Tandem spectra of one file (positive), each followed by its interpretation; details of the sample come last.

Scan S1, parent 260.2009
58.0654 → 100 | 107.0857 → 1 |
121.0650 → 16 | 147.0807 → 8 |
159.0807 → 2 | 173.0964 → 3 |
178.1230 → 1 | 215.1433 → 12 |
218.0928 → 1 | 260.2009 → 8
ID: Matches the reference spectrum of Venlafaxine. Formula C17H27NO2, ion [M+H-H2O]+, structure COc1ccc(C(CN(C)C)C2(O)CCCCC2)cc1. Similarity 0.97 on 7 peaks. Retention 14.0 min.
Peaks: 260.2009 = precursor | 215.1433 = C15H19O+ | 173.0964 = C12H13O+ | 159.0807 = C11H11O+ | 147.0807 = C10H11O+ | 121.0650 = C8H9O+ | 107.0857 = C8H11+ | 58.0654 = C3H8N+ dimethyliminium

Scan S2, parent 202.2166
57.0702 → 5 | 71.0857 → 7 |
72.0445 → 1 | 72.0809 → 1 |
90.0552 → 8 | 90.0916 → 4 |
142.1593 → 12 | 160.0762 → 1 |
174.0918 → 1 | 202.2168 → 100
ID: Ion C12H28NO+, likely [M+H]+ of C12H27NO; structure open. Retention 14.0 min.
Peaks: 202.2168 = precursor | 142.1593 = C9H20N+ | 90.0916 = C4H12NO+ | 72.0809 = C4H10N+ | 71.0857 = C5H11+ | 57.0702 = C4H9+

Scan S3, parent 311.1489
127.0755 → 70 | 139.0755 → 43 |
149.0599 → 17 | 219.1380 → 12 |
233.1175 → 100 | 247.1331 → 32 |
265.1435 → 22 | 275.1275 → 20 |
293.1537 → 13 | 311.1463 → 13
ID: Ion C16H23O6+, likely [M+H]+ of C16H22O6; structure open. Retention 14.1 min.
Peaks: 311.1463 = precursor | 275.1275 = C16H19O4+ | 265.1435 = C15H21O4+ | 247.1331 = C15H19O3+ | 233.1175 = C14H17O3+ | 219.1380 = C14H19O2+ | 149.0599 = C9H9O2+ | 139.0755 = C8H11O2+ | 127.0755 = C7H11O2+

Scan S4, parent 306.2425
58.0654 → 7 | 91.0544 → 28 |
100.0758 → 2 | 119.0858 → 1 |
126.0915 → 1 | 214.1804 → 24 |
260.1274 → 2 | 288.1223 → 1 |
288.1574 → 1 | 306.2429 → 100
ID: Ion formula C19H32NO2+; adduct and structure open. Retention 14.1 min.
Peaks: 306.2429 = precursor | 214.1804 = C12H24NO2+ | 100.0758 = C5H10NO+ | 91.0544 = C7H7+ | 58.0654 = C3H8N+

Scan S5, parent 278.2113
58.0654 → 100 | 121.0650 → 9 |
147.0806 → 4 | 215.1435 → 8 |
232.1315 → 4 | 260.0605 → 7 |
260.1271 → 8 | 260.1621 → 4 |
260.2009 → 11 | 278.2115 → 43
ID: Putatively Venlafaxine (C17H27NO2, [M+H]+): COc1ccc(C(CN(C)C)C2(O)CCCCC2)cc1 Alternative with the same formula: Zenidolol (Cc1ccc(OCC(O)C(C)NC(C)C)c2c1CCC2). Belongs to Benzenoids / Phenol ethers. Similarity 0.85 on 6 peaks. Retention 14.1 min.
Peaks: 278.2115 = precursor | 260.2009 = C17H26NO+ | 215.1435 = C15H19O+ | 147.0806 = C10H11O+ | 121.0650 = C8H9O+ | 58.0654 = C3H8N+

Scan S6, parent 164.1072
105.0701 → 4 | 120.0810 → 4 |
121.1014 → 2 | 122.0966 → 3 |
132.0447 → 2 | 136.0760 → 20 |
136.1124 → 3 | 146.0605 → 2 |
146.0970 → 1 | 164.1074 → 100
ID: Ion formula C10H14NO+; adduct and structure open. Retention 14.1 min.
Peaks: 164.1074 = precursor | 146.0970 = C10H12N+ | 136.1124 = C9H14N+ | 136.0760 = C8H10NO+ | 122.0966 = C8H12N+ | 121.1014 = C9H13+ | 120.0810 = C8H10N+ | 105.0701 = C8H9+

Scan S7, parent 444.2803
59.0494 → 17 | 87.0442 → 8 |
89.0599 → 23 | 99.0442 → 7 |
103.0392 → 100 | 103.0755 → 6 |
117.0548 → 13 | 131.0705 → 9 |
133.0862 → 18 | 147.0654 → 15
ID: Ion C19H42NO10+, likely [M+NH4]+ of C19H38O10; structure open. Class: Carboxylic acids and derivatives. Retention 14.1 min.
Peaks: 147.0654 = C6H11O4+ | 133.0862 = C6H13O3+ | 131.0705 = C6H11O3+ | 117.0548 = C5H9O3+ | 103.0755 = C5H11O2+ | 103.0392 = C4H7O3+ | 99.0442 = C5H7O2+ | 89.0599 = C4H9O2+ | 87.0442 = C4H7O2+ | 59.0494 = C3H7O+
Chance of each structure for C19H38O10 [M+NH4]+: 16% CC(C)(C)OC(=O)COCCOCCOCCOCCOCCOCCOCO (in silico) | 84% not listed

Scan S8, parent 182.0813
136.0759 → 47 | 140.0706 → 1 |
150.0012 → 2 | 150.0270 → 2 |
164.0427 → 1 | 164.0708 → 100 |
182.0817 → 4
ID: Ion C9H12NO3+, likely [M+H]+ of C9H11NO3; structure open. Retention 14.2 min.
Peaks: 182.0817 = precursor | 164.0708 = C9H10NO2+ | 136.0759 = C8H10NO+
Chance of each structure for C9H11NO3 [M+H]+: 13% Tyrosine, NC(Cc1ccc(O)cc1)C(=O)O | 87% not listed

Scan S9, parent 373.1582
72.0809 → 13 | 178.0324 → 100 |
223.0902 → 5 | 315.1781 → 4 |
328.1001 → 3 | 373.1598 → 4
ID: C20H24N2O3S, seen as [M+H]+; assigned to Desacetyldiltiazem, COc1ccc(C2Sc3ccccc3N(CCN(C)C)C(=O)C2O)cc1. Class: Benzothiazepines. Retention 14.2 min.
Peaks: 373.1598 = precursor | 223.0902 = C11H15N2OS+ | 178.0324 = C9H8NOS+ | 72.0809 = C4H10N+
Chance of each structure for C20H24N2O3S [M+H]+: 99% Desacetyldiltiazem, COc1ccc(C2Sc3ccccc3N(CCN(C)C)C(=O)C2O)cc1 | 1% not listed

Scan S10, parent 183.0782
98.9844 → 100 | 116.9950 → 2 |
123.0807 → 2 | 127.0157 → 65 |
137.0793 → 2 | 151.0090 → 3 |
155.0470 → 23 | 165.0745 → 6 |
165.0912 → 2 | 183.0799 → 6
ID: C6H15O4P, seen as [M+H]+; assigned to Triethyl phosphate, CCOP(=O)(OCC)OCC. Class: Organic phosphoric acids and derivatives. Retention 14.2 min.
Peaks: 183.0799 = precursor | 155.0470 = C4H12O4P+ | 127.0157 = C2H8O4P+ | 98.9844 = H4O4P+
Chance of each structure for C6H15O4P [M+H]+: 98% Triethyl phosphate, CCOP(=O)(OCC)OCC | 2% not listed

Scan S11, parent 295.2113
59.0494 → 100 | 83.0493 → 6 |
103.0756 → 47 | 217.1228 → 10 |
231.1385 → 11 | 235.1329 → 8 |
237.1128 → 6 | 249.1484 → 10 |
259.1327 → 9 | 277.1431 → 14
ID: Ion C14H31O6+, likely [M+H]+ of C14H30O6; structure open. Class: Organooxygen compounds. Retention 14.3 min.
Peaks: 103.0756 = C5H11O2+ | 83.0493 = C5H7O+ | 59.0494 = C3H7O+
Chance of each structure for C14H30O6 [M+H]+: 13% CC(O)COC(C)COC(C)COC(C)COCCO (in silico) | 87% not listed

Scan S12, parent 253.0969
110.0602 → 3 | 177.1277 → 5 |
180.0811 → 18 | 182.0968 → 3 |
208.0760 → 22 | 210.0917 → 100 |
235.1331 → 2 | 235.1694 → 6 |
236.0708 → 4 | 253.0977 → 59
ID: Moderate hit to 2-Hydroxycarbamazepine, c12ccc(O)cc1C=Cc1ccccc1N2C(N)=O; C15H12N2O2 as [M+H]+. The formula is firmer than the structure. Could also be 3-Hydroxycarbamazepine (NC(=O)N1c2ccccc2C=Cc2ccc(O)cc21). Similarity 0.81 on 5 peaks. Retention 14.3 min.
Peaks: 253.0977 = precursor | 236.0708 = C15H10NO2+ | 210.0917 = C14H12NO+ | 208.0760 = C14H10NO+

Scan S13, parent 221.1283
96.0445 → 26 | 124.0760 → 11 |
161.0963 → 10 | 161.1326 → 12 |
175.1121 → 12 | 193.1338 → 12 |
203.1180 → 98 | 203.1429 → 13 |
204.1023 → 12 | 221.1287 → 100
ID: Ion C12H17N2O2+, likely [M+H]+ of C12H16N2O2; structure open. Retention 14.3 min.
Peaks: 221.1287 = precursor | 204.1023 = C12H14NO2+ | 203.1180 = C12H15N2O+ | 193.1338 = C11H17N2O+ | 161.0963 = C11H13O+ | 124.0760 = C7H10NO+ | 96.0445 = C5H6NO+

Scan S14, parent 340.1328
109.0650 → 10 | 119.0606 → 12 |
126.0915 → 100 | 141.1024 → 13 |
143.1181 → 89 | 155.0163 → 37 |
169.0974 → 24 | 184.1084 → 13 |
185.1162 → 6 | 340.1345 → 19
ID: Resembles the [M+H]+ spectrum of Gliclazide (Cc1ccc(S(=O)(=O)NC(=O)NN2CC3CCCC3C2)cc1, m/z 324.1376); the precursor differs by +O. 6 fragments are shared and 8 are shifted. That gives C15H21N3O4S ([M+H]+). Likely change: an extra oxygen (hydroxylated or oxidized form). The link is tentative. Retention 14.3 min.
Peaks: 340.1345 = precursor | 184.1084 = C8H14N3O2+ | 169.0974 = C8H13N2O2+ | 155.0163 = C7H7O2S+ | 143.1181 = C7H15N2O+ | 141.1024 = C7H13N2O+ | 126.0915 = C7H12NO+ | 119.0606 = C7H7N2+ | 109.0650 = C7H9O+

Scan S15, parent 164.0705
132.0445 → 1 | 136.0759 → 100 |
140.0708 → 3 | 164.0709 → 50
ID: Ion C9H10NO2+, likely [M+H]+ of C9H9NO2; structure open. Retention 14.3 min.
Peaks: 164.0709 = precursor | 136.0759 = C8H10NO+
Chance of each structure for C9H9NO2 [M+H]+: 14% 5,6-dimethylpyridine-2,3-dicarbaldehyde, Cc1cc(C=O)c(C=O)nc1C | 86% not listed

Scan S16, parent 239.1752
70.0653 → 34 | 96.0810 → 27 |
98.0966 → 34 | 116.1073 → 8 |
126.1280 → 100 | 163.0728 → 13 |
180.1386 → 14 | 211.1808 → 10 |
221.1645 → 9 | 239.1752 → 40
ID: Ion formula C13H23N2O2+; adduct and structure open. Retention 14.4 min.
Peaks: 239.1752 = precursor | 221.1645 = C13H21N2O+ | 211.1808 = C12H23N2O+ | 180.1386 = C11H18NO+ | 126.1280 = C8H16N+ | 116.1073 = C6H14NO+ | 98.0966 = C6H12N+ | 96.0810 = C6H10N+ | 70.0653 = C4H8N+

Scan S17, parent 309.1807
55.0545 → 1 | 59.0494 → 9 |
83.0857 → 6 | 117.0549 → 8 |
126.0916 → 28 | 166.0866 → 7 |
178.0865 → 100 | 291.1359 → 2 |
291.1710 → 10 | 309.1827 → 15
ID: Ion formula C16H25N2O4+; adduct and structure open. Retention 14.4 min.
Peaks: 309.1827 = precursor | 291.1710 = C16H23N2O3+ | 178.0865 = C10H12NO2+ | 166.0866 = C9H12NO2+ | 126.0916 = C7H12NO+ | 117.0549 = C5H9O3+ | 83.0857 = C6H11+ | 59.0494 = C3H7O+

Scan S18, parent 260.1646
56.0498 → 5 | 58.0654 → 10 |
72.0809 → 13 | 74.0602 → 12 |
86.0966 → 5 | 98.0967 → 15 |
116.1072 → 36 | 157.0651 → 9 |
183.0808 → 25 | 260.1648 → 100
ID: Ion C16H22NO2+, likely [M+H]+ of C16H21NO2; structure open. Class: Naphthalenes. Retention 14.4 min.
Peaks: 260.1648 = precursor | 183.0808 = C13H11O+ | 157.0651 = C11H9O+ | 116.1072 = C6H14NO+ | 98.0967 = C6H12N+ | 86.0966 = C5H12N+ | 74.0602 = C3H8NO+ | 72.0809 = C4H10N+ | 58.0654 = C3H8N+ | 56.0498 = C3H6N+

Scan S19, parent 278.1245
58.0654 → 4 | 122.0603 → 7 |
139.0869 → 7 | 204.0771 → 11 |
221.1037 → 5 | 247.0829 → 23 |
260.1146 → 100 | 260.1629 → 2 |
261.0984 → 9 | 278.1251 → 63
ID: Ion formula C12H16N5O3+; adduct and structure open. Retention 14.4 min.
Peaks: 278.1251 = precursor | 261.0984 = C12H13N4O3+ | 260.1146 = C12H14N5O2+ | 247.0829 = C11H11N4O3+ | 221.1037 = C10H13N4O2+ | 204.0771 = C10H10N3O2+ | 139.0869 = C7H11N2O+ | 122.0603 = C7H8NO+

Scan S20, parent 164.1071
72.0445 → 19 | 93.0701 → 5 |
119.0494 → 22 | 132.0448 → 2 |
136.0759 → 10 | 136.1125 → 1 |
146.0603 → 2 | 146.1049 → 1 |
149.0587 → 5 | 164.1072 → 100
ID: Ion C10H14NO+, likely [M+H]+ of C10H13NO; structure open. Retention 14.5 min.
Peaks: 164.1072 = precursor | 136.1125 = C9H14N+ | 136.0759 = C8H10NO+ | 119.0494 = C8H7O+ | 93.0701 = C7H9+ | 72.0445 = C3H6NO+

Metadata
Instrument: Q Exactive HF
Setting: river, Luxembourg monitoring
Method: LC-HRMS Q Exactive HF, positive mode
Extract: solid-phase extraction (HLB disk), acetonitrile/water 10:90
Material: river surface water
Study: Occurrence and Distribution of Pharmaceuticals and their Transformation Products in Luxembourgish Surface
